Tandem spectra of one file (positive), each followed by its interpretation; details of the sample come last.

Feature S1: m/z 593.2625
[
308.1264[100]
309.1312[15]
310.1417[33]
326.1354[15] [C17H21NNaO4+]
]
Composition C34H38N2NaO6+; not identified further. Retention time: 4.8 min.

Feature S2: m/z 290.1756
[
85.9480[2]
86.0957[23] [C5H12N+]
87.0967[3]
112.0779[3]
131.0490[2] [C9H7O+ (loss of C8H17NO2)]
134.0723[2]
147.0778[3]
161.0581[8]
168.1386[7] [C10H18NO+ (loss of C7H6O2)]
178.9281[2]
186.0863[2]
205.0876[4]
207.0918[2]
225.8209[2]
257.1267[2]
265.1975[2]
288.1587[3]
290.1748[100] [precursor]
]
Composition C17H24NO3+; not identified further. Retention time: 4.9 min.

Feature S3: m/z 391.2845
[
145.1014[16] [C11H13+]
147.1172[5]
149.1327[6] [C11H17+]
159.1160[4]
199.1489[8] [C15H19+ (loss of C9H20O4)]
201.1632[6] [C15H21+ (loss of C9H18O4)]
213.1639[5] [C16H21+ (loss of C8H18O4)]
215.1787[7] [C16H23+ (loss of C8H16O4)]
245.1538[5] [C16H21O2+ (loss of C8H18O2)]
309.2581[60] [C23H33+ (loss of CH6O4)]
310.2603[13]
337.2528[18] [C24H33O+ (loss of 3 H2O)]
338.2585[5]
355.2635[90] [C24H35O2+ (loss of 2 H2O)]
356.2663[19]
373.2738[100] [C24H37O3+ (loss of H2O)]
374.2771[26]
391.2852[29] [precursor]
]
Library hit: 12-Ketolithocholic acid; C24H38O4; [M+H]+; CC(CCC(=O)O)C1CCC2C3CCC4CC(O)CCC4(C)C3CC(=O)C12C. Retention time: 4.9 min.

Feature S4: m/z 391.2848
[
145.1007[19] [C11H13+]
147.1162[5]
149.1313[5] [C11H17+]
159.1165[5]
199.1477[7] [C15H19+ (loss of C9H20O4)]
213.1631[6] [C16H21+ (loss of C8H18O4)]
215.1780[9] [C16H23+ (loss of C8H16O4)]
309.2581[58] [C23H33+ (loss of CH6O4)]
310.2629[11]
319.2422[5] [C24H31+ (loss of H8O4)]
327.2691[5] [C23H35O+ (loss of CH2O2 + H2O)]
337.2527[18] [C24H33O+ (loss of 3 H2O)]
338.2541[6]
355.2628[80] [C24H35O2+ (loss of 2 H2O)]
356.2673[20]
373.2740[100] [C24H37O3+ (loss of H2O)]
374.2793[26]
391.2832[29] [precursor]
]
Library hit: 12-Ketolithocholic acid; C24H38O4; [M+H]+; CC(CCC(=O)O)C1CCC2C3CCC4CC(O)CCC4(C)C3CC(=O)C12C. Retention time: 4.9 min.

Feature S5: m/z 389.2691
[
145.1010[10] [C11H13+]
147.1166[17] [C11H15+]
165.1276[4] [C11H17O+]
199.1486[5] [C15H19+ (loss of C9H18O4)]
211.1473[5] [C16H19+ (loss of C8H18O4)]
213.1634[6] [C16H21+ (loss of C8H16O4)]
307.2425[5] [C23H31+ (loss of CH6O4)]
309.2575[5] [C23H33+ (loss of CH4O4)]
325.2527[36] [C23H33O+ (loss of CH2O2 + H2O)]
326.2567[8]
335.2368[6] [C24H31O+ (loss of 3 H2O)]
353.2466[15] [C24H33O2+ (loss of 2 H2O)]
354.2510[4]
355.2635[10]
371.2579[100] [C24H35O3+ (loss of H2O)]
372.2614[23]
373.2724[9]
389.2699[11] [precursor]
]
Composition C24H37O4+; not identified further. Retention time: 5.0 min.

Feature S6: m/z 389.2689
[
145.1011[7] [C11H13+]
147.1167[13] [C11H15+]
199.1487[5] [C15H19+ (loss of C9H18O4)]
213.1641[5] [C16H21+ (loss of C8H16O4)]
243.1393[3]
307.2410[4] [C23H31+ (loss of CH6O4)]
325.2523[41] [C23H33O+ (loss of CH2O2 + H2O)]
326.2554[10]
335.2372[5] [C24H31O+ (loss of 3 H2O)]
353.2471[17] [C24H33O2+ (loss of 2 H2O)]
354.2506[4]
371.2580[100] [C24H35O3+ (loss of H2O)]
372.2614[22]
373.2646[4]
389.2692[9] [precursor]
]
Composition C24H37O4+; not identified further. Likely class: Steroids and steroid derivatives. Retention time: 5.0 min.

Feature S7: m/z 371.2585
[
119.0845[9] [C9H11+]
145.1013[18] [C11H13+]
147.1167[47] [C11H15+]
159.1158[9] [C12H15+]
161.1323[8] [C12H17+]
165.1298[7]
185.1355[6]
197.1344[10]
199.1492[16]
211.1495[9]
213.1655[11]
307.2428[19] [C23H31+ (loss of CH2O2 + H2O)]
325.2531[84] [C23H33O+ (loss of CH2O2)]
326.2565[21]
335.2306[7]
353.2484[33] [C24H33O2+ (loss of H2O)]
354.2527[6]
371.2574[100] [precursor]
]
Composition C24H35O3+; not identified further. Retention time: 5.0 min.

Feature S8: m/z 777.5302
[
145.1018[4]
147.1174[7] [C11H15+]
199.1469[3]
307.2423[6] [C23H31+]
325.2532[42] [C23H33O+]
326.2580[9]
335.2337[6]
353.2488[21] [C24H33O2+]
354.2528[3]
355.2623[3]
371.2588[100] [C24H35O3+]
372.2609[24]
373.2689[4]
389.2681[100] [C24H37O4+]
390.2718[28]
391.2789[5]
]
Composition C48H73O8+; not identified further. Retention time: 5.0 min.

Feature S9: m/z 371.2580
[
119.0845[9] [C9H11+]
145.1003[22] [C11H13+]
147.1169[55] [C11H15+]
159.1164[12] [C12H15+]
161.1360[6]
165.1279[12] [C11H17O+]
169.1007[7] [C13H13+]
197.1345[15]
199.1481[13] [C15H19+ (loss of C9H16O3)]
211.1477[11] [C16H19+ (loss of C8H16O3)]
213.1629[10] [C16H21+ (loss of C8H14O3)]
243.1371[9] [C16H19O2+ (loss of C8H16O)]
307.2422[17] [C23H31+ (loss of CH2O2 + H2O)]
325.2520[99] [C23H33O+ (loss of CH2O2)]
326.2578[22]
353.2492[31]
355.2584[9]
371.2580[100] [precursor]
]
Composition C24H35O3+; not identified further. Retention time: 5.0 min.
Candidates for C24H34O3 [M+H]+, with the chance of each: CC(CCC(=O)O)C1CCC2C3C=CC4C=CCCC4(C)C3CC(=O)C12C (in silico): 10% | 3-Oxo-5beta-chola-8(14),11-dien-24-oic Acid, CC(CCC(=O)O)C1CCC2=C3CCC4CC(=O)CCC4(C)C3C=CC21C: 4% | not listed: 86%

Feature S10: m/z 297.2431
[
93.0699[10] [C7H9+]
95.0853[23] [C7H11+]
99.0802[28] [C6H11O+ (loss of C12H22O2)]
125.0947[11]
127.1091[13]
135.1158[11] [C10H15+ (loss of C8H18O3)]
147.1199[14]
163.0752[24]
163.1163[11]
163.1482[11] [C12H19+ (loss of C6H14O3)]
165.1261[12]
261.2257[11]
277.2194[18]
279.2314[100] [C18H31O2+ (loss of H2O)]
280.2350[12]
281.2142[16]
295.2254[18]
297.2419[44] [precursor]
]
Composition C18H33O3+; not identified further. Retention time: 5.1 min.

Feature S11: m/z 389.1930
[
79.0556[2]
81.0734[2]
86.0591[2]
101.0964[3] [C6H13O+]
132.0669[2]
149.0605[3]
163.1083[1] [C9H16NaO+]
173.1214[2]
189.0869[1]
189.1226[2]
195.0907[3]
206.1247[2]
215.0290[2]
227.1302[3]
233.0784[22] [C11H14NaO4+ (loss of C9H16O2)]
234.0833[2]
339.1236[1]
389.1940[100] [precursor]
]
Composition C20H30NaO6+; not identified further. Retention time: 5.4 min.

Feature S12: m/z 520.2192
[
105.0342[4]
149.0598[100] [C9H9O2+]
150.0630[11]
193.0849[12] [C11H13O3+]
293.1039[26] [C18H15NO3+•]
294.1088[5]
337.1269[9] [C17H21O7+ (loss of C9H13NO3)]
503.1913[3]
520.2169[4] [precursor]
]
Composition C26H34NO10+; not identified further. Retention time: 5.4 min.

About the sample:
Organism: Homo sapiens
Acquired on: maXis
Material: feces
Project: Danone fermentation study
